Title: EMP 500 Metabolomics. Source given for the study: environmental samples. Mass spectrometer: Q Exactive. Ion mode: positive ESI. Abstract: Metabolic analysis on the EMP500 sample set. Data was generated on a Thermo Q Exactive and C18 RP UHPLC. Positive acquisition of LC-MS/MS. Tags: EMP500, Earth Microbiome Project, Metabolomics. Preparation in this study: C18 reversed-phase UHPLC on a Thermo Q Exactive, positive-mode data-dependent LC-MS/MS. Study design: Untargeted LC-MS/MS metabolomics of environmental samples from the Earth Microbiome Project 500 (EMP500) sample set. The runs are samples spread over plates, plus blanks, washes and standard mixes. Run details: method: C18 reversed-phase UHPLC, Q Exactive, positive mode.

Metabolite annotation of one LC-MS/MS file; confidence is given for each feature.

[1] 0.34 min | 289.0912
[55.018:0.04],[57.034:0.03],[69.034:0.12] <C4H5O+>,[71.049:0.06] <C4H7O+>,[81.034:0.25] <C5H5O+>,[85.028:0.25] <C4H5O2+>,[95.049:0.04] <C6H7O+>,[97.028:0.36] <C5H5O2+>,[99.044:0.23] <C5H7O2+>,[109.028:0.29] <C6H5O2+>,[111.044:0.05] <C6H7O2+>,[123.044:0.06] <C7H7O2+>,[127.039:1.00] <C6H7O3+>,[135.044:0.04],[145.050:0.08] <C6H9O4+>,[151.039:0.04] <C8H7O3+>,[165.055:0.04],[169.050:0.03],[181.050:0.05] <C9H9O4+>,[199.060:0.04] <C9H11O5+>,[223.060:0.12] <C11H11O5+>,[253.070:0.05] <C12H13O6+>.
Result: The ion is C12H17O8+. Estimated probability 1.00.

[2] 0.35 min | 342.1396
[55.018:0.04],[57.034:0.03],[69.034:0.15] <C4H5O+>,[73.029:0.03],[85.029:1.00] <C4H5O2+>,[97.028:0.25] <C5H5O2+>,[99.044:0.07] <C5H7O2+>,[101.023:0.02],[109.028:0.05] <C6H5O2+>,[115.039:0.03],[127.039:0.89] <C6H7O3+>,[145.050:0.70] <C6H9O4+>,[163.060:0.10] <C6H11O5+>.
Result: Ion C12H24NO10+, likely [M+NH4]+ of C12H20O10; structure open. Estimated probability 0.99.
Ranked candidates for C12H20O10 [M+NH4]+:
- bis-fructose 2',1:2,1'-dianhydride, OCC1OC2(COC3(CO2)OC(CO)C(O)C3O)C(O)C1O (0.11)
- OCC1OC(O)C(O)C(O)C1OC1OC2COC(C2O)C1O (0.10)
- OCC1OC2OCC3(OCC(O)C(O)C3O)OC2C(O)C1O (0.10)
- OCC1OC2OC3C(OC(CO)C(O)C3O)OC2C(O)C1O (0.10)
- OCC1OC2OCC3(OC(CO)C(O)C3O)OC2C(O)C1O (0.09)
- not listed (0.50)

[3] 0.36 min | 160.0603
[56.050:0.10] <C3H6N+>,[57.034:0.04],[60.045:0.13] <C2H6NO+>,[69.034:0.05] <C4H5O+>,[73.029:0.02],[74.060:0.21] <C3H8NO+>,[85.029:0.04],[86.060:0.41] <C4H8NO+>,[87.044:0.03],[88.039:0.27] <C3H6NO2+>,[97.028:0.06] <C5H5O2+>,[102.055:0.15] <C4H8NO2+>,[104.071:0.04],[113.023:0.07] <C5H5O3+>,[113.964:0.03],[114.055:0.34] <C5H8NO2+>,[115.039:0.02],[127.037:0.16],[129.066:0.14],[130.050:0.02],[132.066:1.00] <C5H10NO3+>,[160.060:0.22] <precursor>.
Result: The ion is C6H10NO4+. May be an in-source fragment. Estimated probability 0.98.

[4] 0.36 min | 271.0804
[69.034:0.62] <C4H5O+>,[81.034:0.50] <C5H5O+>,[85.028:0.58] <C4H5O2+>,[95.049:0.17] <C6H7O+>,[97.028:0.93] <C5H5O2+>,[99.044:0.55] <C5H7O2+>,[109.028:0.87] <C6H5O2+>,[111.044:0.33] <C6H7O2+>,[123.044:0.21] <C7H7O2+>,[125.024:0.21] <C6H5O3+>,[127.039:1.00] <C6H7O3+>,[135.044:0.18] <C8H7O2+>,[151.039:0.18] <C8H7O3+>,[163.039:0.19] <C9H7O3+>,[165.055:0.18] <C9H9O3+>,[181.050:0.22] <C9H9O4+>,[191.039:0.18],[193.049:0.23] <C10H9O4+>,[223.060:0.25] <C11H11O5+>,[241.071:0.43] <C11H13O6+>,[253.071:0.17] <C12H13O6+>,[271.081:0.31] <precursor>.
Result: The ion is C12H15O7+. Estimated probability 0.99.

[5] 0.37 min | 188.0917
[56.050:0.05] <C3H6N+>,[57.034:0.01] <C3H5O+>,[58.066:0.02] <C3H8N+>,[70.065:0.01] <C4H8N+>,[72.045:0.01],[74.060:0.01],[84.044:0.09] <C4H6NO+>,[98.060:0.02] <C5H8NO+>,[102.055:0.22] <C4H8NO2+>,[114.055:0.01] <C5H8NO2+>,[116.071:0.02] <C5H10NO2+>,[128.071:0.04] <C6H10NO2+>,[130.074:0.01],[132.066:0.02] <C5H10NO3+>,[140.071:0.02] <C7H10NO2+>,[143.082:0.01],[144.065:0.02] <C6H10NO3+>,[152.071:0.01] <C8H10NO2+>,[160.097:0.07] <C7H14NO3+>,[170.081:0.06] <C8H12NO3+>,[171.063:0.06],[188.092:1.00] <precursor>.
Result: The ion is C8H14NO4+. Estimated probability 1.00.

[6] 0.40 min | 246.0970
[56.050:0.04] <C3H6N+>,[57.034:0.09] <C3H5O+>,[73.029:0.04],[85.028:0.06] <C4H5O2+>,[86.060:0.03],[96.044:0.13] <C5H6NO+>,[102.091:0.04] <C5H12NO+>,[104.071:0.22] <C4H10NO2+>,[109.028:0.05] <C6H5O2+>,[114.055:0.05] <C5H8NO2+>,[124.039:0.30] <C6H6NO2+>,[127.039:0.06] <C6H7O3+>,[132.066:1.00] <C5H10NO3+>,[136.039:0.05] <C7H6NO2+>,[142.050:0.16] <C6H8NO3+>,[154.050:0.09] <C7H8NO3+>,[160.060:0.13] <C6H10NO4+>,[162.112:0.04] <C7H16NO3+>,[174.113:0.07] <C8H16NO3+>,[227.040:0.03],[228.087:0.25] <C10H14NO5+>,[246.097:0.53] <precursor>.
Result: The ion is C10H16NO6+. Estimated probability 0.99.

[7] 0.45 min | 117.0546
[56.050:0.02],[56.965:0.04],[57.034:0.07] <C3H5O+>,[58.066:0.03],[59.050:1.00] <C3H7O+>,[59.073:0.04],[69.034:0.19] <C4H5O+>,[71.049:0.12] <C4H7O+>,[73.029:0.15] <C3H5O2+>,[81.034:0.04],[84.044:0.04],[85.029:0.12] <C4H5O2+>,[93.037:0.06],[99.044:0.14] <C5H7O2+>,[100.024:0.03],[105.020:0.03],[109.028:0.03],[117.055:0.43] <precursor>.
Result: The ion is C5H9O3+. Estimated probability 1.00.

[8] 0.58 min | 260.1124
[56.050:0.03],[57.034:0.05] <C3H5O+>,[96.044:0.05] <C5H6NO+>,[97.028:0.06] <C5H5O2+>,[104.071:0.27] <C4H10NO2+>,[113.023:0.04],[124.039:0.20] <C6H6NO2+>,[132.066:1.00] <C5H10NO3+>,[228.087:0.35] <C10H14NO5+>,[229.068:0.04],[260.113:0.19] <precursor>.
Result: Ion formula probably C11H18NO6+. Estimated probability 0.69.

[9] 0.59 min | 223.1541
[73.029:0.98] <C3H5O2+>,[73.065:0.37] <C4H9O+>,[87.044:0.16] <C4H7O2+>,[89.060:1.00] <C4H9O2+>,[99.044:0.18] <C5H7O2+>,[103.039:0.77] <C4H7O3+>,[107.070:0.06] <C4H11O3+>,[116.071:0.03],[117.055:0.36] <C5H9O3+>,[117.091:0.34] <C6H13O2+>,[121.050:0.03],[127.040:0.03],[133.086:0.28],[149.024:0.03],[151.096:0.04] <C6H15O4+>,[155.975:0.07],[156.984:0.03],[177.113:0.03],[177.957:0.06],[192.055:0.04],[195.123:0.09] <C8H19O5+>,[200.972:0.05].
Result: The ion is C10H23O5+. This ion alone may not settle the call. Estimated probability 0.96.

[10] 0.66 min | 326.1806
[59.050:0.08] <C3H7O+>,[69.034:0.13] <C4H5O+>,[73.029:0.17] <C3H5O2+>,[85.029:0.50] <C4H5O2+>,[86.060:0.42] <C4H8NO+>,[87.044:0.56] <C4H7O2+>,[88.076:0.09] <C4H10NO+>,[89.060:1.00] <C4H9O2+>,[97.028:0.16] <C5H5O2+>,[100.076:0.13] <C5H10NO+>,[112.076:0.11] <C6H10NO+>,[116.071:0.13] <C5H10NO2+>,[127.039:0.39] <C6H7O3+>,[128.043:0.07],[128.071:0.83] <C6H10NO2+>,[133.086:0.37],[145.050:0.16] <C6H9O4+>,[162.112:0.10] <C7H16NO3+>,[174.113:0.52] <C8H16NO3+>,[190.107:0.18] <C8H16NO4+>,[202.107:0.13],[308.170:0.09] <C13H26NO7+>.
Result: Ion formula probably C13H28NO8+. Estimated probability 0.79.

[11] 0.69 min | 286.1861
[73.029:0.08] <C3H5O2+>,[81.034:0.08] <C5H5O+>,[87.044:1.00] <C4H7O2+>,[89.060:0.67] <C4H9O2+>,[99.044:0.11] <C5H7O2+>,[101.023:0.06] <C4H5O3+>,[101.060:0.09] <C5H9O2+>,[103.039:0.28] <C4H7O3+>,[107.070:0.06] <C4H11O3+>,[119.070:0.06] <C5H11O3+>,[131.070:0.17] <C6H11O3+>,[133.086:0.50],[134.089:0.09],[145.049:0.10] <C6H9O4+>,[145.086:0.09] <C7H13O3+>,[165.076:0.06],[175.097:0.27] <C8H15O4+>,[187.096:0.08] <C9H15O4+>,[219.123:0.08] <C10H19O5+>,[233.102:0.07],[251.113:0.10],[269.160:0.11] <C11H25O7+>.
Result: Ion C11H28NO7+, likely [M+NH4]+ of C11H24O7; structure open. Estimated probability 0.99.

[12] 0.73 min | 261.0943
[97.029:0.02],[104.071:0.04],[124.039:0.04],[132.066:0.20],[133.069:0.02],[172.943:0.02],[190.953:0.02],[228.087:0.05],[229.068:1.00] <C8H14NaO6+>,[230.072:0.05],[243.084:0.15] <C9H16NaO6+>,[261.095:0.49] <precursor>.
Result: Ion C9H18NaO7+, likely [M+Na]+ of C9H18O7; structure open. Estimated probability 0.98.
